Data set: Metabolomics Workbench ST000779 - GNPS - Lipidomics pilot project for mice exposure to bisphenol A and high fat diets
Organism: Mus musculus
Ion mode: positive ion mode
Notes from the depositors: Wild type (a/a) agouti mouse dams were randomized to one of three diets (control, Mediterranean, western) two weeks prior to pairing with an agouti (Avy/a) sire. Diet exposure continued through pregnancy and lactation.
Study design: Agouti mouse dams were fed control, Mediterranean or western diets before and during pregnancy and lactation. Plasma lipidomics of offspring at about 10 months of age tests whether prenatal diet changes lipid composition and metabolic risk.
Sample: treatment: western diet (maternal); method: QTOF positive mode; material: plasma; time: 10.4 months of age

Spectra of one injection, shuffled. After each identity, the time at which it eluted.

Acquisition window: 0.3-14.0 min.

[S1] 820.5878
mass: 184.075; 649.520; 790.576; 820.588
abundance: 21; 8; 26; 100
ion: C5H15NO4P+; -; C46H81NO7P+ (loss of CH2O); C47H83NO8P+ (precursor)
Call: Composition C47H83NO8P+; not identified further. Class: Glycerophospholipids. Elutes at 6.4 min.

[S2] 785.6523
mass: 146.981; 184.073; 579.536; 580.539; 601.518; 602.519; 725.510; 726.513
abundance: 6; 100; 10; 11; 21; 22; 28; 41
ion: -; C5H15NO4P+; -; -; -; -; -; -
Call: [M+H]+ of SM 40:2;O2, C45H89N2O6P. Elutes at 7.2 min.

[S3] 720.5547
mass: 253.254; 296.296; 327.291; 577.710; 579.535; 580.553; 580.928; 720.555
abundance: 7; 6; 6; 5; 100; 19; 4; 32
ion: C17H33O+; C19H38NO+; C20H39O3+; -; C37H71O4+; -; -; C39H79NO8P+ (precursor)
Call: PE 34:0, C39H78NO8P, [M+H]+; phosphatidylethanolamine by its class-specific fragments. Sum composition; the individual chains are not resolved. Elutes at 7.2 min.

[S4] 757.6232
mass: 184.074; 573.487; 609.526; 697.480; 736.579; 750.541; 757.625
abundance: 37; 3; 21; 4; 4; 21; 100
ion: C5H15NO4P+; -; -; -; -; -; C43H86N2O6P+ (precursor)
Call: [M+H]+ of SM 38:2;O2, C43H85N2O6P (rule-based lipid annotation). Elutes at 6.6 min.

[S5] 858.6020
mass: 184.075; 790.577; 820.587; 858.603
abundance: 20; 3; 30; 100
ion: C5H15NO4P+; C46H81NO7P+ (loss of C4H4O); C47H83NO8P+ (loss of C3H2); C50H85NO8P+ (precursor)
Call: Level 3: PC 42:8 | C50H84NO8P | [M+H]+. Only the total of carbons and double bonds is known. Elutes at 6.4 min.

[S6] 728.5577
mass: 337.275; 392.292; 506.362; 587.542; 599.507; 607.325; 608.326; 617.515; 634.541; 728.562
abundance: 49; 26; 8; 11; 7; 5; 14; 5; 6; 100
ion: C21H37O3+; C20H43NO4P+; C26H53NO6P+; C39H71O3+; C39H67O4+; -; -; -; -; C41H79NO7P+ (precursor)
Call: C41H79NO7P+; most likely C41H78NO7P as [M+H]+. No structure assigned. Class: Glycerophospholipids. Elutes at 7.3 min.

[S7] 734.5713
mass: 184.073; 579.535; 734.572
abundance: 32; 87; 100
ion: C5H15NO4P+; C37H71O4+; C40H81NO8P+ (precursor)
Call: C40H81NO8P+; most likely C40H80NO8P as [M+H]+. No structure assigned. Class: Glycerophospholipids. Elutes at 7.0 min.
Structure candidates for C40H80NO8P [M+H]+, most likely first: CCCCCCCCCCCCCCCCC(=O)OCC(COP(=O)(O)OCCNC)OC(=O)CCCCCCCCCCCCCCCC (48%) | PE-NMe(16:0/18:0), CCCCCCCCCCCCCCCCCC(=O)OC(COC(=O)CCCCCCCCCCCCCCC)COP(=O)(O)OCCNC (3%) | not listed (49%)

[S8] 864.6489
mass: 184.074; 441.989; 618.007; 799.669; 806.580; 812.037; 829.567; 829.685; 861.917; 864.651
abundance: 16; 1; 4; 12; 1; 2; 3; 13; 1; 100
ion: C5H15NO4P+; -; -; -; -; -; -; -; -; C50H91NO8P+ (precursor)
Call: PC 42:5, C50H90NO8P, [M+H]+; phosphatidylcholine by its class-specific fragments. Only the total of carbons and double bonds is known. Elutes at 7.5 min.

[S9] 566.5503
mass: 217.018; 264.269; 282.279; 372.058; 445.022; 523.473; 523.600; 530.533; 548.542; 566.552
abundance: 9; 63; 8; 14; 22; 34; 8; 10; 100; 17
ion: -; C18H34N+; C18H36NO+; -; -; -; -; C36H68NO+ (loss of 2 H2O); C36H70NO2+ (loss of H2O); C36H72NO3+ (precursor)
Call: [M+H]+ of Cer 18:1;O2/18:0, C36H71NO3 (rule-based lipid annotation). Double-bond positions are not determined. Elutes at 7.4 min.

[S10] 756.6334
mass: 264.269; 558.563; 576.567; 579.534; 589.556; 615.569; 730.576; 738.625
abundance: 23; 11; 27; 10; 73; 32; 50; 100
ion: C18H34N+; C38H72NO+; C42H72+•; C37H71O4+; C39H73O3+; C41H75O3+; -; C44H84NO7+ (loss of H2O)
Call: [M+H]+ of HexCer 38:1;O2, C44H85NO8. Elutes at 7.4 min.

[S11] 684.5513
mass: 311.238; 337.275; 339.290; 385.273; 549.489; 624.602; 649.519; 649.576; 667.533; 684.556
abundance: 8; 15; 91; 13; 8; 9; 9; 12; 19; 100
ion: C22H31O+; C21H37O3+; C21H39O3+; C25H37O3+; C35H65O4+; -; C43H69O4+ (loss of H2O + NH3); -; C43H71O5+ (loss of NH3); C43H74NO5+ (precursor)
Call: C43H74NO5+; most likely C43H70O5 as [M+NH4]+. No structure assigned. Elutes at 7.5 min.

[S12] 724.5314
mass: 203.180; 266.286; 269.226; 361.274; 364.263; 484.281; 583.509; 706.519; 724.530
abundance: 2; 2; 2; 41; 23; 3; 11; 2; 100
ion: C15H23+; C18H36N+; C20H29+; C23H37O3+; -; C25H43NO6P+; C39H67O3+; C41H73NO6P+ (loss of H2O); C41H75NO7P+ (precursor)
Call: Composition C41H75NO7P+; not identified further. Class: Glycerophospholipids. Elutes at 6.7 min.

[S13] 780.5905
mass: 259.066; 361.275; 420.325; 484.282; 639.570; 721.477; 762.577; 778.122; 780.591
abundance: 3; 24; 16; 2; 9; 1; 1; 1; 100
ion: -; C23H37O3+; -; C25H43NO6P+; C43H75O3+; -; C45H81NO6P+ (loss of H2O); -; C45H83NO7P+ (precursor)
Call: C45H83NO7P+; most likely C45H82NO7P as [M+H]+. No structure assigned. Class: Glycerophospholipids. Elutes at 7.8 min.

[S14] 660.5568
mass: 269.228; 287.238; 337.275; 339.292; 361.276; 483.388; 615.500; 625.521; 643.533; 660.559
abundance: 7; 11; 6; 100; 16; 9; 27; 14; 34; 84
ion: C20H29+; C20H31O+; C21H37O3+; C21H39O3+; C23H37O3+; -; C39H67O5+ (loss of C2H7N); C41H69O4+ (loss of H2O + NH3); C41H71O5+ (loss of NH3); C41H74NO5+ (precursor)
Call: Level 3: DG 18:1_20:4 | C41H70O5 | [M+NH4]+. Elutes at 7.6 min.

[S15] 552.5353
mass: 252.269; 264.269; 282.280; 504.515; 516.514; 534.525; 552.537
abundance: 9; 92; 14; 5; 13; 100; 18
ion: C17H34N+; C18H34N+; C18H36NO+; C34H66NO+ (loss of CH4O2); C35H66NO+ (loss of 2 H2O); C35H68NO2+ (loss of H2O); C35H70NO3+ (precursor)
Call: Level 3: Cer 18:1;O2/17:0 | C35H69NO3 | [M+H]+. Double-bond positions are not determined. Elutes at 7.1 min.

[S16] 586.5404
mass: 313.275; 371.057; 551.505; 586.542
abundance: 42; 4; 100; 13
ion: C19H37O3+; -; C35H67O4+ (loss of H2O + NH3); C35H72NO5+ (precursor)
Call: DG 16:0_16:0, C35H68O5, [M+NH4]+; diacylglycerol by its class-specific fragments. Elutes at 7.9 min.

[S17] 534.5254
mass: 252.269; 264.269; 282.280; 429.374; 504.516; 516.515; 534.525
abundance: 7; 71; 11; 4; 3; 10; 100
ion: C17H34N+; C18H34N+; C18H36NO+; -; C34H66NO+ (loss of CH2O); C35H66NO+ (loss of H2O); C35H68NO2+ (precursor)
Call: Composition C35H68NO2+; not identified further. Class: Sphingolipids. Elutes at 7.1 min.

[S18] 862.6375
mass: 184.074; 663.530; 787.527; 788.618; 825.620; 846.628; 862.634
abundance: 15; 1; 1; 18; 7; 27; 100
ion: C5H15NO4P+; C37H76O7P+; -; -; -; -; C50H89NO8P+ (precursor)
Call: Level 3: PC 42:6 | C50H88NO8P | [M+H]+. Only the total of carbons and double bonds is known. Elutes at 7.2 min.

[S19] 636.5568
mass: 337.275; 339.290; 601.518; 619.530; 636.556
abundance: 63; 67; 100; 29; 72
ion: C21H37O3+; C21H39O3+; C39H69O4+ (loss of H2O + NH3); C39H71O5+ (loss of NH3); C39H74NO5+ (precursor)
Call: DG 18:1_18:2, C39H70O5, [M+NH4]+; diacylglycerol by its class-specific fragments. Elutes at 7.7 min.

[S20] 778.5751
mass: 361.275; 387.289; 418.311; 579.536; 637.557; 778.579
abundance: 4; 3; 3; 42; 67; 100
ion: C23H37O3+; C25H39O3+; -; C37H71O4+; C43H73O3+; C45H81NO7P+ (precursor)
Call: Composition C45H81NO7P+; not identified further. Class: Glycerophospholipids. Elutes at 7.3 min.

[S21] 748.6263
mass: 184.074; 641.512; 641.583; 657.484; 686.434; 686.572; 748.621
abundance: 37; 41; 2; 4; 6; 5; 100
ion: C5H15NO4P+; -; -; -; -; -; C42H87NO7P+ (precursor)
Call: Lipid: PC O-34:0 (C42H86NO7P, [M+H]+). Only the total of carbons and double bonds is known. Elutes at 7.7 min.

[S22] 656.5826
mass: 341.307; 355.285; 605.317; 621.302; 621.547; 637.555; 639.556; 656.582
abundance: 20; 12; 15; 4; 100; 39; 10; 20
ion: C21H41O3+; C21H39O4+; -; -; C39H73O5+ (loss of H2O + NH3); -; -; C39H78NO6+ (precursor)
Call: Tentative composition C39H78NO6+. Elutes at 7.2 min.
